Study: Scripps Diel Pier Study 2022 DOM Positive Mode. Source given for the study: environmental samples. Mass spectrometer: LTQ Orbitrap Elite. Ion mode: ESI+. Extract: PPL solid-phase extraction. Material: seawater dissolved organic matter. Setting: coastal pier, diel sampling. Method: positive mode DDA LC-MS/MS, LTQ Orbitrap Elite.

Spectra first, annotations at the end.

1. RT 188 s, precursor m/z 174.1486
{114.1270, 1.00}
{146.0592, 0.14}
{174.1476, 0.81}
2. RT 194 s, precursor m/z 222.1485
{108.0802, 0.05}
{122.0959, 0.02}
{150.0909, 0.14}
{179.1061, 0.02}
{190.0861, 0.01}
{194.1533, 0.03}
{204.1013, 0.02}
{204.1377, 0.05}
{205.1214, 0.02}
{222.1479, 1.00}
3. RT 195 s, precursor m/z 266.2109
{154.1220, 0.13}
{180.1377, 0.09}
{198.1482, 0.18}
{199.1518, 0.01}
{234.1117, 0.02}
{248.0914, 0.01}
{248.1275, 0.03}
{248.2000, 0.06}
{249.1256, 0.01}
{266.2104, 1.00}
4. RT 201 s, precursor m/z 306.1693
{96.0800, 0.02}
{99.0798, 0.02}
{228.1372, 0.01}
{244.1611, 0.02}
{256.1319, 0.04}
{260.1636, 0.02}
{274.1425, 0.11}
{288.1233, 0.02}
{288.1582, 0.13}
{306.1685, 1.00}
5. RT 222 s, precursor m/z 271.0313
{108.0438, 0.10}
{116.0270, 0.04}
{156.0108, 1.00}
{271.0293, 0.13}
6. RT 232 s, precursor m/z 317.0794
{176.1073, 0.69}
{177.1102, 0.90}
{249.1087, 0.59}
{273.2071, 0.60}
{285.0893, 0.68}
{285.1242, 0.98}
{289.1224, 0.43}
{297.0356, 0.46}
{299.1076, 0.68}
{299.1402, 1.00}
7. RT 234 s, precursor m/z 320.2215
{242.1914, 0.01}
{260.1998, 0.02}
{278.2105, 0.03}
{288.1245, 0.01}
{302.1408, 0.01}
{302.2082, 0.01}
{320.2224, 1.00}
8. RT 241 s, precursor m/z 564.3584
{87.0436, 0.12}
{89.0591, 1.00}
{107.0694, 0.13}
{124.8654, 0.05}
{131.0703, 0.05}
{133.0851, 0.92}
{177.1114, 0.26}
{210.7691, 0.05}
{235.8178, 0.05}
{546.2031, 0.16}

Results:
1 (174.1486): Ion C9H20NO2+, likely [M+H]+ of C9H19NO2; structure open. Class: Carboxylic acids and derivatives.
Chance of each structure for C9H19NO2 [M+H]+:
- 3-(hexylamino)propanoic acid, CCCCCCNCCC(=O)O (9%)
- Imagabalin, CCCC(C)CC(N)CC(=O)O (7%)
- none of these (84%)
2 (222.1485): Ion formula C13H20NO2+; adduct and structure open.
3 (266.2109): Ion formula C16H28NO2+; adduct and structure open.
4 (306.1693): Ion C17H24NO4+, likely [M+H]+ of C17H23NO4; structure open.
Chance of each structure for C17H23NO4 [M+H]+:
- COC1CC=C2CCN3CCCC4(O)COC(=O)C=C4C23C1 (21%)
- COC1CC=C2CCN3CCCC4(CO)OC(=O)C=C4C23C1 (6%)
- CCC1=CC2CC3(OC(=O)C=C13)C1CCC(C(OC)OC)N21 (4%)
- COC(=O)CCC1CC2=CC(=O)OC23CC1N1CCCCC13 (in silico) (3%)
- none of these (66%)
5 (271.0313): Best structure, with high confidence: sulfamethizole, Cc1nnc(NS(=O)(=O)c2ccc(N)cc2)s1 (C9H10N4O2S2, [M+H]+). Class: Benzene and substituted derivatives.
Chance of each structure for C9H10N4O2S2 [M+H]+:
- sulfamethizole, Cc1nnc(NS(=O)(=O)c2ccc(N)cc2)s1 (93%)
- none of these (7%)
6 (317.0794): No annotation.
7 (320.2215): Ion formula C19H30NO3+; adduct and structure open.
Chance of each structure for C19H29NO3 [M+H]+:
- Penicolinate E, COC(=O)c1ccc(CCCCCCCCCCC(C)=O)cn1 (15%)
- none of these (85%)
8 (564.3584): Best structure, with high confidence: dodecaethylene glycol, OCCOCCOCCOCCOCCOCCOCCOCCOCCOCCOCCOCCO (C24H50O13, [M+NH4]+). Class: Organooxygen compounds.
Chance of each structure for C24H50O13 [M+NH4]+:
- dodecaethylene glycol, OCCOCCOCCOCCOCCOCCOCCOCCOCCOCCOCCOCCO (94%)
- none of these (6%)
